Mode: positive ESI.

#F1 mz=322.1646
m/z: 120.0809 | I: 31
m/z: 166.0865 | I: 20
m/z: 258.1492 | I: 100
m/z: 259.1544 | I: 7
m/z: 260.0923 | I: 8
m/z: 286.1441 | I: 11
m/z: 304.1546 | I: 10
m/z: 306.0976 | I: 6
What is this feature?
Ion C17H24NO5+, likely [M+H]+ of C17H23NO5; structure open. Likely class: Carboxylic acids and derivatives. Retention 4.5 min.
Peaks:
  166.0865 C9H12NO2+ (loss of C8H12O3)
  258.1492 C16H20NO2+ (loss of CH2O2 + H2O)
  260.0923 C14H14NO4+ (loss of C3H10O)
  286.1441 C17H20NO3+ (loss of 2 H2O)
  304.1546 C17H22NO4+ (loss of H2O)

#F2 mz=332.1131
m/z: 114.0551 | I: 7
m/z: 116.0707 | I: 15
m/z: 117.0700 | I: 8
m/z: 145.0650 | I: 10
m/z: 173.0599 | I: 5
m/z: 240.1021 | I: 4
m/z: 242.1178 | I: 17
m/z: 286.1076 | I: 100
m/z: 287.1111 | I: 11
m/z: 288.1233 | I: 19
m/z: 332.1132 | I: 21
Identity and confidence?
Ion C17H18NO6+, likely [M+H]+ of C17H17NO6; structure open. Likely class: Carboxylic acids and derivatives. Retention 4.6 min.
Peaks:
  114.0551 C5H8NO2+
  116.0707 C5H10NO2+
  117.0700 C9H9+
  145.0650 C10H9O+ (loss of C7H9NO5)
  173.0599 C11H9O2+ (loss of C6H9NO4)
  240.1021 C15H14NO2+ (loss of C2H4O4)
  242.1178 C15H16NO2+ (loss of C2H2O4)
  286.1076 C16H16NO4+ (loss of CH2O2)
  288.1233 C16H18NO4+ (loss of CO2)
  332.1132 C17H18NO6+ (precursor)

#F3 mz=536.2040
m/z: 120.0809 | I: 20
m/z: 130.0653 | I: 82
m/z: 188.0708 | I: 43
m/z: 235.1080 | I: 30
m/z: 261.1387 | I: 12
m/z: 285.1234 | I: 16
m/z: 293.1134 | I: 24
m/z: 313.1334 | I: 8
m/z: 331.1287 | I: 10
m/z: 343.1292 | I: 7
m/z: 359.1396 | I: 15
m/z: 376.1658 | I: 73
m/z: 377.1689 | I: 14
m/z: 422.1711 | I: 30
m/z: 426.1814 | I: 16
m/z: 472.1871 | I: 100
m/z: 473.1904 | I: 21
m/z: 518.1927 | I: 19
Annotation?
Ion C28H30N3O8+, likely [M+H]+ of C28H29N3O8; structure open. Likely class: Carboxylic acids and derivatives. Retention 4.6 min.
Peaks:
  130.0653 C9H8N+
  188.0708 C11H10NO2+
  235.1080 C12H15N2O3+
  261.1387 C18H17N2+
  285.1234 C16H17N2O3+
  293.1134 C14H17N2O5+
  313.1334 C21H17N2O+
  331.1287 C17H19N2O5+
  343.1292 C18H19N2O5+ (loss of C10H11NO3)
  359.1396 C22H19N2O3+ (loss of C6H11NO5)
  376.1658 C22H22N3O3+ (loss of C6H8O5)
  422.1711 C23H24N3O5+ (loss of C5H6O3)
  426.1814 C26H24N3O3+ (loss of C2H6O5)
  472.1871 C27H26N3O5+ (loss of CH2O2 + H2O)
  518.1927 C28H28N3O7+ (loss of H2O)

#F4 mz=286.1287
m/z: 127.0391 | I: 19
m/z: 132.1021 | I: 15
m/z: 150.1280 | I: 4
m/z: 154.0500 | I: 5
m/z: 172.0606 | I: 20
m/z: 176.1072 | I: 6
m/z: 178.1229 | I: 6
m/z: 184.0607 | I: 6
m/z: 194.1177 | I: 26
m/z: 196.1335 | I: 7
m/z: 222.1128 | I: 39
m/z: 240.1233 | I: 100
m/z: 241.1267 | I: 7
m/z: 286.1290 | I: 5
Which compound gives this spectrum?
Ion C13H20NO6+, likely [M+H]+ of C13H19NO6; structure open. Likely class: Carboxylic acids and derivatives. Retention 4.6 min.
Peaks:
  127.0391 C6H7O3+ (loss of C7H13NO3)
  132.1021 C6H14NO2+ (loss of C7H6O4)
  150.1280 C10H16N+ (loss of C3H4O6)
  154.0500 C7H8NO3+ (loss of C6H12O3)
  172.0606 C7H10NO4+ (loss of C6H10O2)
  176.1072 C11H14NO+ (loss of C2H6O5)
  178.1229 C11H16NO+ (loss of C2H4O5)
  184.0607 C8H10NO4+ (loss of C5H10O2)
  194.1177 C11H16NO2+ (loss of C2H4O4)
  196.1335 C11H18NO2+ (loss of C2H2O4)
  222.1128 C12H16NO3+ (loss of CH2O2 + H2O)
  240.1233 C12H18NO4+ (loss of CH2O2)
  286.1290 C13H20NO6+ (precursor)

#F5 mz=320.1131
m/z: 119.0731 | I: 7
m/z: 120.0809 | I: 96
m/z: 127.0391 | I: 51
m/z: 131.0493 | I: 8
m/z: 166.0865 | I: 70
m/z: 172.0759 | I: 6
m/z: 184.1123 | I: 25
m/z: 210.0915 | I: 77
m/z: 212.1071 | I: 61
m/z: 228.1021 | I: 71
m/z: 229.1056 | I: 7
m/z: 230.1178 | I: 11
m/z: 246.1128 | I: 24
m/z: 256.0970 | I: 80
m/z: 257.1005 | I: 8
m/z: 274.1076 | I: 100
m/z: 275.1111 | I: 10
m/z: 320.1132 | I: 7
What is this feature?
Composition C16H18NO6+; not identified further. Likely class: Carboxylic acids and derivatives. Retention 4.7 min.
Peaks:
  127.0391 C6H7O3+ (loss of C10H11NO3)
  131.0493 C9H7O+ (loss of C7H11NO5)
  166.0865 C9H12NO2+ (loss of C7H6O4)
  172.0759 C11H10NO+ (loss of C5H8O5)
  184.1123 C13H14N+ (loss of C3H4O6)
  210.0915 C14H12NO+ (loss of C2H6O5)
  212.1071 C14H14NO+ (loss of C2H4O5)
  228.1021 C14H14NO2+ (loss of C2H4O4)
  230.1178 C14H16NO2+ (loss of C2H2O4)
  246.1128 C14H16NO3+ (loss of C2H2O3)
  256.0970 C15H14NO3+ (loss of CH2O2 + H2O)
  274.1076 C15H16NO4+ (loss of CH2O2)
  320.1132 C16H18NO6+ (precursor)

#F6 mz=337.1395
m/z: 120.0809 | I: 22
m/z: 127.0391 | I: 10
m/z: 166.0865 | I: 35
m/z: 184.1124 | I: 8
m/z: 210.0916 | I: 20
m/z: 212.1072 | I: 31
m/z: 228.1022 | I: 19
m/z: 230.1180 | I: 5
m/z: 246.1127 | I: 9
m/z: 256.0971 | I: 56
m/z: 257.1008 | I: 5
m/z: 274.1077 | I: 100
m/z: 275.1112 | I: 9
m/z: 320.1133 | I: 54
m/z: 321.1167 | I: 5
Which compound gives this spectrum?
Composition C16H21N2O6+; not identified further. Likely class: Carboxylic acids and derivatives. Retention 4.8 min.
Peaks:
  127.0391 C6H7O3+
  166.0865 C9H12NO2+ (loss of C7H9NO4)
  184.1124 C13H14N+ (loss of C3H7NO6)
  210.0916 C14H12NO+ (loss of C2H9NO5)
  212.1072 C14H14NO+ (loss of C2H7NO5)
  228.1022 C14H14NO2+ (loss of C2H7NO4)
  230.1180 C14H16NO2+ (loss of C2H5NO4)
  246.1127 C14H16NO3+ (loss of C2H5NO3)
  256.0971 C15H14NO3+ (loss of CH7NO3)
  274.1077 C15H16NO4+ (loss of CH5NO2)
  320.1133 C16H18NO6+ (loss of NH3)

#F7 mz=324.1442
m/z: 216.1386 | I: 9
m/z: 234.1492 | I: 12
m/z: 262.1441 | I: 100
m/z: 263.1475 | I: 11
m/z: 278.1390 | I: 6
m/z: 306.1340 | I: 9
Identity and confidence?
Composition C16H22NO6+; not identified further. Retention 4.8 min.
Peaks:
  216.1386 C14H18NO+ (loss of C2H4O5)
  234.1492 C14H20NO2+ (loss of C2H2O4)
  262.1441 C15H20NO3+ (loss of CH2O3)
  278.1390 C15H20NO4+ (loss of CH2O2)
  306.1340 C16H20NO5+ (loss of H2O)

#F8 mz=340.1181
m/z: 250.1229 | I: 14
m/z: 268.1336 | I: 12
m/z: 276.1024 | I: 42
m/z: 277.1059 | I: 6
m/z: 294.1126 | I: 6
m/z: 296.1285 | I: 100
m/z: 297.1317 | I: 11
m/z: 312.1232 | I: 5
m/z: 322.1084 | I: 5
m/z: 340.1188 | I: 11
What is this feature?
Ion C19H18NO5+, likely [M+H]+ of C19H17NO5; structure open. Retention 5.0 min.
Possible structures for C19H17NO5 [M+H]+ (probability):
  O=C(O)C(=O)N(c1ccccc1C(=O)O)c1cccc2c1CCCC2 (0.08)
  O=C(O)C1C2C=CC3(O2)C1C(=O)N1c2ccccc2C2OCCC2C13 (0.04)
  not listed (0.88)
Peaks:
  250.1229 C17H16NO+ (loss of C2H2O4)
  268.1336 C17H18NO2+ (loss of C2O3)
  276.1024 C18H14NO2+ (loss of CH2O2 + H2O)
  294.1126 C18H16NO3+ (loss of CH2O2)
  296.1285 C18H18NO3+ (loss of CO2)
  312.1232 C18H18NO4+ (loss of CO)
  322.1084 C19H16NO4+ (loss of H2O)
  340.1188 C19H18NO5+ (precursor)

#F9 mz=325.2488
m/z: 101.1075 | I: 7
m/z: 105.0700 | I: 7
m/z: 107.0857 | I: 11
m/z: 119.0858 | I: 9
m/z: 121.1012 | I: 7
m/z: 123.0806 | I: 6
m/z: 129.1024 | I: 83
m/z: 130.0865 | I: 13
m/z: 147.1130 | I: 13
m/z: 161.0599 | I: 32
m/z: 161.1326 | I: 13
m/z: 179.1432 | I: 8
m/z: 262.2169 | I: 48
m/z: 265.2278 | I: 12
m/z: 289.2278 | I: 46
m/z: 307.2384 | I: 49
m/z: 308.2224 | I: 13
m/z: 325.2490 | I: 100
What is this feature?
Ion C18H33N2O3+, likely [M+H]+ of C18H32N2O3; structure open. Retention 5.0 min.
Peaks:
  101.1075 C5H13N2+
  105.0700 C8H9+
  107.0857 C8H11+
  119.0858 C9H11+
  121.1012 C9H13+
  123.0806 C8H11O+
  130.0865 C6H12NO2+ (loss of C12H21NO)
  147.1130 C6H15N2O2+ (loss of C12H18O)
  161.0599 C10H9O2+ (loss of C8H24N2O)
  161.1326 C12H17+ (loss of C6H16N2O3)
  179.1432 C12H19O+ (loss of C6H14N2O2)
  262.2169 C17H28NO+ (loss of CH5NO2)
  265.2278 C16H29N2O+ (loss of C2H4O2)
  289.2278 C18H29N2O+ (loss of 2 H2O)
  307.2384 C18H31N2O2+ (loss of H2O)
  308.2224 C18H30NO3+ (loss of NH3)
  325.2490 C18H33N2O3+ (precursor)

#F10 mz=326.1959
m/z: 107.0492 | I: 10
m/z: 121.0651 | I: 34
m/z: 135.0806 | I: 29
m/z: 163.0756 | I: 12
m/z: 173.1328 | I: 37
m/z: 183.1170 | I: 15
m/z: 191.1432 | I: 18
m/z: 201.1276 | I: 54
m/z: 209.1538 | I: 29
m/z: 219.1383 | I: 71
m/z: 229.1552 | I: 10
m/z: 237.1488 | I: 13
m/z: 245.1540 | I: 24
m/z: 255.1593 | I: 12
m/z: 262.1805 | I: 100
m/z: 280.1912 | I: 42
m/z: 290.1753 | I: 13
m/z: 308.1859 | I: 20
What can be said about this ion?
Composition C17H28NO5+; not identified further. Retention 5.0 min.
Peaks:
  107.0492 C7H7O+
  121.0651 C8H9O+
  135.0806 C9H11O+ (loss of C8H17NO4)
  163.0756 C10H11O2+ (loss of C7H17NO3)
  173.1328 C13H17+ (loss of C4H11NO5)
  183.1170 C14H15+ (loss of C3H13NO5)
  191.1432 C13H19O+ (loss of C4H9NO4)
  201.1276 C14H17O+ (loss of C3H11NO4)
  209.1538 C13H21O2+ (loss of C4H7NO3)
  219.1383 C14H19O2+ (loss of C3H9NO3)
  237.1488 C14H21O3+ (loss of C3H7NO2)
  245.1540 C16H21O2+ (loss of CH7NO3)
  255.1593 C14H23O4+ (loss of C3H5NO)
  262.1805 C16H24NO2+ (loss of CH2O2 + H2O)
  280.1912 C16H26NO3+ (loss of CH2O2)
  290.1753 C17H24NO3+ (loss of 2 H2O)
  308.1859 C17H26NO4+ (loss of H2O)

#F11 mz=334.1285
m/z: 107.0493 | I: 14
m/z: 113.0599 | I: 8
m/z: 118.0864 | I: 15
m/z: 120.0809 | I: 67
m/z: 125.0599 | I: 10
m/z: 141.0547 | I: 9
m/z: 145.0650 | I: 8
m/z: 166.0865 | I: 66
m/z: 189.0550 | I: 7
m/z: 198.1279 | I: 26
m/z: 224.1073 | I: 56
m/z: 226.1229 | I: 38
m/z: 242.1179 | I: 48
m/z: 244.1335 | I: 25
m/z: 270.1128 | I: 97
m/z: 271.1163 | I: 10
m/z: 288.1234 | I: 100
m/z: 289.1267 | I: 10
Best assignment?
Ion C17H20NO6+, likely [M+H]+ of C17H19NO6; structure open. Likely class: Carboxylic acids and derivatives. Retention 5.1 min.
Peaks:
  107.0493 C7H7O+
  113.0599 C6H9O2+
  118.0864 C5H12NO2+
  125.0599 C7H9O2+
  141.0547 C7H9O3+ (loss of C10H11NO3)
  145.0650 C10H9O+ (loss of C7H11NO5)
  166.0865 C9H12NO2+ (loss of C8H8O4)
  189.0550 C11H9O3+ (loss of C6H11NO3)
  198.1279 C14H16N+ (loss of C3H4O6)
  224.1073 C15H14NO+ (loss of C2H6O5)
  226.1229 C15H16NO+ (loss of C2H4O5)
  242.1179 C15H16NO2+ (loss of C2H4O4)
  244.1335 C15H18NO2+ (loss of C2H2O4)
  270.1128 C16H16NO3+ (loss of CH2O2 + H2O)
  288.1234 C16H18NO4+ (loss of CH2O2)

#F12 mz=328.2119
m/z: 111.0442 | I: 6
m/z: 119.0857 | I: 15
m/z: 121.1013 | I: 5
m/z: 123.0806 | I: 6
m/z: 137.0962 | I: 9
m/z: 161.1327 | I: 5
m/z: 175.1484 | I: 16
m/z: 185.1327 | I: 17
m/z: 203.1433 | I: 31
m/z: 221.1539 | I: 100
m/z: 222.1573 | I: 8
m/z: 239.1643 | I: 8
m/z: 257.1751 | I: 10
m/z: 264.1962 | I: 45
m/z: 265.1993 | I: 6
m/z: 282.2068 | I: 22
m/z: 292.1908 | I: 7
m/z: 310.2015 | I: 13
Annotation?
Composition C17H30NO5+; not identified further. Retention 5.2 min.
Peaks:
  111.0442 C6H7O2+
  119.0857 C9H11+
  121.1013 C9H13+
  123.0806 C8H11O+
  137.0962 C9H13O+ (loss of C8H17NO4)
  161.1327 C12H17+ (loss of C5H13NO5)
  175.1484 C13H19+ (loss of C4H11NO5)
  185.1327 C14H17+ (loss of C3H13NO5)
  203.1433 C14H19O+ (loss of C3H11NO4)
  221.1539 C14H21O2+ (loss of C3H9NO3)
  239.1643 C14H23O3+ (loss of C3H7NO2)
  257.1751 C14H25O4+ (loss of C3H5NO)
  264.1962 C16H26NO2+ (loss of CH2O2 + H2O)
  282.2068 C16H28NO3+ (loss of CH2O2)
  292.1908 C17H26NO3+ (loss of 2 H2O)
  310.2015 C17H28NO4+ (loss of H2O)

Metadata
Source: Bradyrhizobium sp. CF659
Mass spectrometer: Q Exactive
Preparation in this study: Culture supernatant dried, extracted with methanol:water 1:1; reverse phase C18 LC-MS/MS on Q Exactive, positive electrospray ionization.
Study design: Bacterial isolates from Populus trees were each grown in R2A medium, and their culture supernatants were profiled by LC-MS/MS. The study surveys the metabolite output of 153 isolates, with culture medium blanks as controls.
Sample metadata: medium: R2A; material: culture supernatant; extract: methanol-water (1:1); method: C18 reverse phase, positive mode, Q Exactive; strain: Bradyrhizobium sp. CF659
Project: Populus trees 153 microbial isolates
Keywords: Populus tree, Plant-microbiome
Accession: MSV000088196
